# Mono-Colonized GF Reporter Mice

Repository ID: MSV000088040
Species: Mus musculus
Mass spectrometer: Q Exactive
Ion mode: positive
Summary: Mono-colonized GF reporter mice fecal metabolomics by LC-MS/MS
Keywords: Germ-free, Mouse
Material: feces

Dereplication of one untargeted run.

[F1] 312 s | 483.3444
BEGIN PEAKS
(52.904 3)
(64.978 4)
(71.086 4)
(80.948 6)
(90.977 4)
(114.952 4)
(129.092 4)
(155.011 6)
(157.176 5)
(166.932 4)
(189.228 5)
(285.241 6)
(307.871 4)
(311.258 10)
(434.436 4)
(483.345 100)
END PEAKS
Not annotated.

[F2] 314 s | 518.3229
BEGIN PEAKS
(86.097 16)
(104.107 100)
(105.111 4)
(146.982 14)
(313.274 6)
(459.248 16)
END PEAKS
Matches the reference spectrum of LPC 16:0: C24H50NO7P, ion [M+Na]+. Class: lysophosphatidylcholine.
Fragment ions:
- 86.097 C5H12N+
- 104.107 C5H14NO+
- 146.982 C2H5NaO4P+
- 313.274 C19H37O3+
- 459.248 C21H41NaO7P+ (loss of C3H9N)

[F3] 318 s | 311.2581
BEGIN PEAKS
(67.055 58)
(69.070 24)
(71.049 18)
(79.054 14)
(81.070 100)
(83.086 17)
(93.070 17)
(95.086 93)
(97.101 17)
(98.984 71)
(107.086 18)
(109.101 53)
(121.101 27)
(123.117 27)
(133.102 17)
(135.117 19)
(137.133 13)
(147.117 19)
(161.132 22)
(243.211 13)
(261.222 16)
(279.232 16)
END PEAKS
Composition C19H35O3+; not identified further. Likely class: Fatty Acyls.
Fragment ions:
- 67.055 C5H7+
- 69.070 C5H9+
- 71.049 C4H7O+
- 79.054 C6H7+
- 81.070 C6H9+
- 83.086 C6H11+
- 93.070 C7H9+
- 95.086 C7H11+
- 97.101 C7H13+
- 107.086 C8H11+
- 109.101 C8H13+
- 121.101 C9H13+ (loss of C10H22O3)
- 123.117 C9H15+ (loss of C10H20O3)
- 133.102 C10H13+ (loss of C9H22O3)
- 135.117 C10H15+ (loss of C9H20O3)
- 137.133 C10H17+ (loss of C9H18O3)
- 147.117 C11H15+ (loss of C8H20O3)
- 161.132 C12H17+ (loss of C7H18O3)
- 243.211 C18H27+ (loss of CH8O3)
- 261.222 C18H29O+ (loss of CH6O2)
- 279.232 C18H31O2+ (loss of CH4O)

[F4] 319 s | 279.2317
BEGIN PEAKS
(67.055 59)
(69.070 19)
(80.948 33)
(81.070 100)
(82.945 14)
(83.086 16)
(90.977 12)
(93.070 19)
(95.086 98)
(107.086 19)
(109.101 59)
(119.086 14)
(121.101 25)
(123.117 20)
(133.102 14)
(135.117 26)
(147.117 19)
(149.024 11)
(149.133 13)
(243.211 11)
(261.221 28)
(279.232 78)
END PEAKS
Composition C18H31O2+; not identified further. Likely class: Fatty Acyls.
Fragment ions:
- 67.055 C5H7+
- 69.070 C5H9+
- 81.070 C6H9+ (loss of C12H22O2)
- 83.086 C6H11+ (loss of C12H20O2)
- 93.070 C7H9+ (loss of C11H22O2)
- 95.086 C7H11+ (loss of C11H20O2)
- 107.086 C8H11+ (loss of C10H20O2)
- 109.101 C8H13+ (loss of C10H18O2)
- 119.086 C9H11+ (loss of C9H20O2)
- 121.101 C9H13+ (loss of C9H18O2)
- 123.117 C9H15+ (loss of C9H16O2)
- 133.102 C10H13+ (loss of C8H18O2)
- 135.117 C10H15+ (loss of C8H16O2)
- 147.117 C11H15+ (loss of C7H16O2)
- 149.133 C11H17+ (loss of C7H14O2)
- 243.211 C18H27+ (loss of 2 H2O)
- 261.221 C18H29O+ (loss of H2O)
- 279.232 C18H31O2+ (precursor)

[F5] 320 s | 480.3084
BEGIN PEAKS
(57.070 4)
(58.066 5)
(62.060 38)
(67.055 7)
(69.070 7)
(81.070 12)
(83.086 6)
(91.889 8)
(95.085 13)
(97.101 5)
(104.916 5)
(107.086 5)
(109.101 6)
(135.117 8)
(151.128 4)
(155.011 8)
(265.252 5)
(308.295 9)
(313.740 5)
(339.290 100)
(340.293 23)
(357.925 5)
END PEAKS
lysophosphatidylethanolamine; LPE 18:1; C23H46NO7P; [M+H]+. The chain is known only by its carbons and double bonds.
Fragment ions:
- 57.070 C4H9+
- 58.066 C3H8N+
- 62.060 C2H8NO+
- 67.055 C5H7+
- 69.070 C5H9+
- 81.070 C6H9+
- 83.086 C6H11+
- 95.085 C7H11+
- 97.101 C7H13+
- 107.086 C8H11+
- 109.101 C8H13+
- 135.117 C10H15+
- 155.011 C3H8O5P+
- 265.252 C18H33O+
- 308.295 C20H38NO+ (loss of C3H9O6P)
- 339.290 C21H39O3+ (loss of C2H8NO4P)

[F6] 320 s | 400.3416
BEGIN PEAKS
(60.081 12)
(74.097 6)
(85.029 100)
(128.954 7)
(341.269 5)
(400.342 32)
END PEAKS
CAR 16:0, C23H45NO4, [M+H]+; acylcarnitine by its class-specific fragments. The spectrum gives chain length, not branching or attachment site.
Fragment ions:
- 60.081 C3H10N+
- 74.097 C4H12N+
- 85.029 C4H5O2+
- 341.269 C20H37O4+ (loss of C3H9N)
- 400.342 C23H46NO4+ (precursor)

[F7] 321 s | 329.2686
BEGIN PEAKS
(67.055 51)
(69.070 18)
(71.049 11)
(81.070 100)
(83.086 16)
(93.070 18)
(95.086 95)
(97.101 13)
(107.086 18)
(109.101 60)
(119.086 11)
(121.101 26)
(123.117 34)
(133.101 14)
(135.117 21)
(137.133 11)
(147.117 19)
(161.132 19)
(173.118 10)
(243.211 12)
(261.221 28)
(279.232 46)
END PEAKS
C19H37O4+; most likely C19H36O4 as [M+H]+. No structure assigned.
Fragment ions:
- 67.055 C5H7+
- 69.070 C5H9+
- 71.049 C4H7O+
- 81.070 C6H9+
- 83.086 C6H11+
- 93.070 C7H9+
- 95.086 C7H11+
- 97.101 C7H13+
- 107.086 C8H11+
- 109.101 C8H13+
- 119.086 C9H11+
- 121.101 C9H13+
- 123.117 C9H15+
- 133.101 C10H13+ (loss of C9H24O4)
- 135.117 C10H15+ (loss of C9H22O4)
- 137.133 C10H17+ (loss of C9H20O4)
- 147.117 C11H15+ (loss of C8H22O4)
- 161.132 C12H17+ (loss of C7H20O4)
- 173.118 C9H17O3+ (loss of C10H20O)
- 243.211 C18H27+ (loss of CH10O4)
- 261.221 C18H29O+ (loss of CH8O3)
- 279.232 C18H31O2+ (loss of CH6O2)

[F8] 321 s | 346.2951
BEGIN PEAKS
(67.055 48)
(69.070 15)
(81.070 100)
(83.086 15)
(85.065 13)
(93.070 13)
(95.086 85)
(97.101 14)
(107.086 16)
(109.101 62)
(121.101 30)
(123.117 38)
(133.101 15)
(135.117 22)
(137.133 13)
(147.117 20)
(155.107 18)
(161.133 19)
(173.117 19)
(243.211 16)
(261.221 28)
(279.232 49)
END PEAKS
C19H40NO4+; most likely C19H36O4 as [M+NH4]+. No structure assigned.
Fragment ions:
- 67.055 C5H7+
- 69.070 C5H9+
- 81.070 C6H9+
- 83.086 C6H11+
- 85.065 C5H9O+
- 93.070 C7H9+
- 95.086 C7H11+
- 97.101 C7H13+
- 107.086 C8H11+
- 109.101 C8H13+
- 121.101 C9H13+
- 123.117 C9H15+
- 133.101 C10H13+
- 135.117 C10H15+
- 137.133 C10H17+
- 147.117 C11H15+ (loss of C8H25NO4)
- 155.107 C9H15O2+ (loss of C10H25NO2)
- 161.133 C12H17+ (loss of C7H23NO4)
- 173.117 C9H17O3+ (loss of C10H23NO)
- 243.211 C18H27+ (loss of CH13NO4)
- 261.221 C18H29O+ (loss of CH11NO3)
- 279.232 C18H31O2+ (loss of CH9NO2)

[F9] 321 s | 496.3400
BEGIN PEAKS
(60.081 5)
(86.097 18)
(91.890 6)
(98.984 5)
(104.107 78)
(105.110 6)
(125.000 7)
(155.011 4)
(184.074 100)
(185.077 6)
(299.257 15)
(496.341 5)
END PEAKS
lysophosphatidylcholine; LPC 16:0; C24H50NO7P; [M+H]+. Branching and the place of the chain on the backbone are not determined.
Fragment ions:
- 60.081 C3H10N+
- 86.097 C5H12N+
- 98.984 H4O4P+
- 104.107 C5H14NO+
- 125.000 C2H6O4P+
- 155.011 C3H8O5P+
- 184.074 C5H15NO4P+
- 496.341 C24H51NO7P+ (precursor)

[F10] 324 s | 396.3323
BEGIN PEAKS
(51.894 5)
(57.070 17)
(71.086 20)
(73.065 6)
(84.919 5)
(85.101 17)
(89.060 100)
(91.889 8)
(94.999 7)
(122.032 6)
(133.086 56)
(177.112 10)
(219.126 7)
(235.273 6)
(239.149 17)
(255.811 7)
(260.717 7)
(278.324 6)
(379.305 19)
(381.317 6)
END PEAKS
C20H46NO6+; most likely C20H42O6 as [M+NH4]+. No structure assigned. Likely class: Organooxygen compounds.
Fragment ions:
- 57.070 C4H9+
- 71.086 C5H11+
- 73.065 C4H9O+
- 85.101 C6H13+
- 89.060 C4H9O2+
- 133.086 C6H13O3+
- 177.112 C8H17O4+
- 239.149 C10H23O6+ (loss of C10H23N)
- 379.305 C20H43O6+ (loss of NH3)
Ranked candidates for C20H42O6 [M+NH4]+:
- 2-[2-[2-[2-(2-decoxyethoxy)ethoxy]ethoxy]ethoxy]ethanol, CCCCCCCCCCOCCOCCOCCOCCOCCO, p=0.52
- CCCCC(C)CCCCOCCOCCOCCOCCOCCO, p=0.06
- CCCCCCC(C)CCOCCOCCOCCOCCOCCO, p=0.05
- CC(C)CCCCCCCOCCOCCOCCOCCOCCO, p=0.04
- CCCCCC(C)CCCOCCOCCOCCOCCOCCO, p=0.04
- none of these, p=0.29

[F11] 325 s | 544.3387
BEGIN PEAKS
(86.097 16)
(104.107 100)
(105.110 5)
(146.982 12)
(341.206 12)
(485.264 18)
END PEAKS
C26H52NNaO7P+; most likely C26H52NO7P as [M+Na]+. No structure assigned. Likely class: Glycerophospholipids.
Fragment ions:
- 86.097 C5H12N+
- 104.107 C5H14NO+
- 146.982 C2H5NaO4P+
- 485.264 C23H43NaO7P+ (loss of C3H9N)

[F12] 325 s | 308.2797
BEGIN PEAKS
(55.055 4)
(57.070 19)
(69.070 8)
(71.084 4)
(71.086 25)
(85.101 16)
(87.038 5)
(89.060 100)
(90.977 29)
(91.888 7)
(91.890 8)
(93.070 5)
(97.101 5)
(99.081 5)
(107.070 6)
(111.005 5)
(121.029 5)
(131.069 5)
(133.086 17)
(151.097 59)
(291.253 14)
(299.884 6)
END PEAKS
C16H38NO4+; most likely C16H34O4 as [M+NH4]+. No structure assigned. Likely class: Organooxygen compounds.
Fragment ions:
- 55.055 C4H7+
- 57.070 C4H9+
- 69.070 C5H9+
- 71.086 C5H11+
- 85.101 C6H13+
- 93.070 C7H9+
- 97.101 C7H13+
- 99.081 C6H11O+
- 107.070 C4H11O3+
- 151.097 C6H15O4+ (loss of C10H23N)
- 291.253 C16H35O4+ (loss of NH3)
Ranked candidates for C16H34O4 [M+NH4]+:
- 2-[2-(2-decoxyethoxy)ethoxy]ethanol, CCCCCCCCCCOCCOCCOCCO, p=0.49
- 2-[2-[2-(8-methylnonoxy)ethoxy]ethoxy]ethanol, CC(C)CCCCCCCOCCOCCOCCO, p=0.14
- 2-[2-[2-(3-methylnonoxy)ethoxy]ethoxy]ethanol, CCCCCCC(C)CCOCCOCCOCCO, p=0.06
- 2-[2-[2-(7-methylnonoxy)ethoxy]ethoxy]ethanol, CCC(C)CCCCCCOCCOCCOCCO, p=0.04
- none of these, p=0.27

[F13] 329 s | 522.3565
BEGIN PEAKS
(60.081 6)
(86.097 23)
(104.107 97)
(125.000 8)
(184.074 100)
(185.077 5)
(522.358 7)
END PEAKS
LPC 18:1, C26H52NO7P, [M+H]+; lysophosphatidylcholine by its class-specific fragments.
Fragment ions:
- 60.081 C3H10N+
- 86.097 C5H12N+
- 104.107 C5H14NO+
- 125.000 C2H6O4P+
- 184.074 C5H15NO4P+
- 522.358 C26H53NO7P+ (precursor)

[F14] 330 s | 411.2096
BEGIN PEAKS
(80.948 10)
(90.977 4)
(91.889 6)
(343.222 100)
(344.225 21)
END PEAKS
No annotation.

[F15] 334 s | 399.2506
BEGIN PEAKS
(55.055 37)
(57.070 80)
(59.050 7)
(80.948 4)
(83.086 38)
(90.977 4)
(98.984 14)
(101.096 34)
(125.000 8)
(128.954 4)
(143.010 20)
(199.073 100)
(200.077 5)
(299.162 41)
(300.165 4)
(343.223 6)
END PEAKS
C18H39O7P, seen as [M+H]+; assigned to Tri(butoxyethyl)phosphate, CCCCOCCOP(=O)(OCCOCCCC)OCCOCCCC. Likely class: Organic phosphoric acids and derivatives.
Fragment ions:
- 55.055 C4H7+
- 57.070 C4H9+
- 59.050 C3H7O+
- 83.086 C6H11+
- 98.984 H4O4P+
- 101.096 C6H13O+
- 125.000 C2H6O4P+
- 143.010 C2H8O5P+
- 199.073 C6H16O5P+
- 299.162 C12H28O6P+ (loss of C6H12O)
Ranked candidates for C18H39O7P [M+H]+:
- Tri(butoxyethyl)phosphate, CCCCOCCOP(=O)(OCCOCCCC)OCCOCCCC, p=0.96
- none of these, p=0.04

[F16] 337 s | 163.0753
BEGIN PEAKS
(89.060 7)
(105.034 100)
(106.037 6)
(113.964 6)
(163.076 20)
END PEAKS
Composition C10H11O2+; not identified further. May be an in-source fragment.
Fragment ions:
- 105.034 C7H5O+ (loss of C3H6O)
- 163.076 C10H11O2+ (precursor)

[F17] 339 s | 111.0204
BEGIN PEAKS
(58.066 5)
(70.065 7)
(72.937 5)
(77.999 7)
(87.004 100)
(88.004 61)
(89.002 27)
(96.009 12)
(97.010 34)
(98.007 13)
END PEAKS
No confident match or formula.

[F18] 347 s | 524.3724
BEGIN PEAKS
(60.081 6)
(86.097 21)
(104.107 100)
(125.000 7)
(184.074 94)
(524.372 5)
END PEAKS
Lipid: LPC 18:0 (C26H54NO7P, [M+H]+). The spectrum gives chain length, not branching or attachment site.
Fragment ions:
- 60.081 C3H10N+
- 86.097 C5H12N+
- 104.107 C5H14NO+
- 125.000 C2H6O4P+
- 184.074 C5H15NO4P+
- 524.372 C26H55NO7P+ (precursor)

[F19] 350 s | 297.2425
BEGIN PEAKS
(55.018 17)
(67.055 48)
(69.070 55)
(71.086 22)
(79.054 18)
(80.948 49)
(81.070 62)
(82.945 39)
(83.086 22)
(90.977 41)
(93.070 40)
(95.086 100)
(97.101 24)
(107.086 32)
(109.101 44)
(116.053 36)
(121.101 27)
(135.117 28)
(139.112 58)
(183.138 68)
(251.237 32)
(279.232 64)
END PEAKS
Composition C18H33O3+; not identified further.
Fragment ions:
- 55.018 C3H3O+
- 67.055 C5H7+
- 69.070 C5H9+
- 71.086 C5H11+
- 79.054 C6H7+
- 81.070 C6H9+
- 83.086 C6H11+
- 93.070 C7H9+
- 95.086 C7H11+
- 97.101 C7H13+
- 107.086 C8H11+ (loss of C10H22O3)
- 109.101 C8H13+ (loss of C10H20O3)
- 121.101 C9H13+ (loss of C9H20O3)
- 135.117 C10H15+ (loss of C8H18O3)
- 139.112 C9H15O+ (loss of C9H18O2)
- 183.138 C11H19O2+ (loss of C7H14O)
- 251.237 C17H31O+ (loss of CH2O2)
- 279.232 C18H31O2+ (loss of H2O)

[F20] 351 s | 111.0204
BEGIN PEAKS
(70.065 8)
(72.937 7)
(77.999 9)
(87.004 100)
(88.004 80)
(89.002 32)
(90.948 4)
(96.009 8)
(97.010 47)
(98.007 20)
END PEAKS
No annotation.
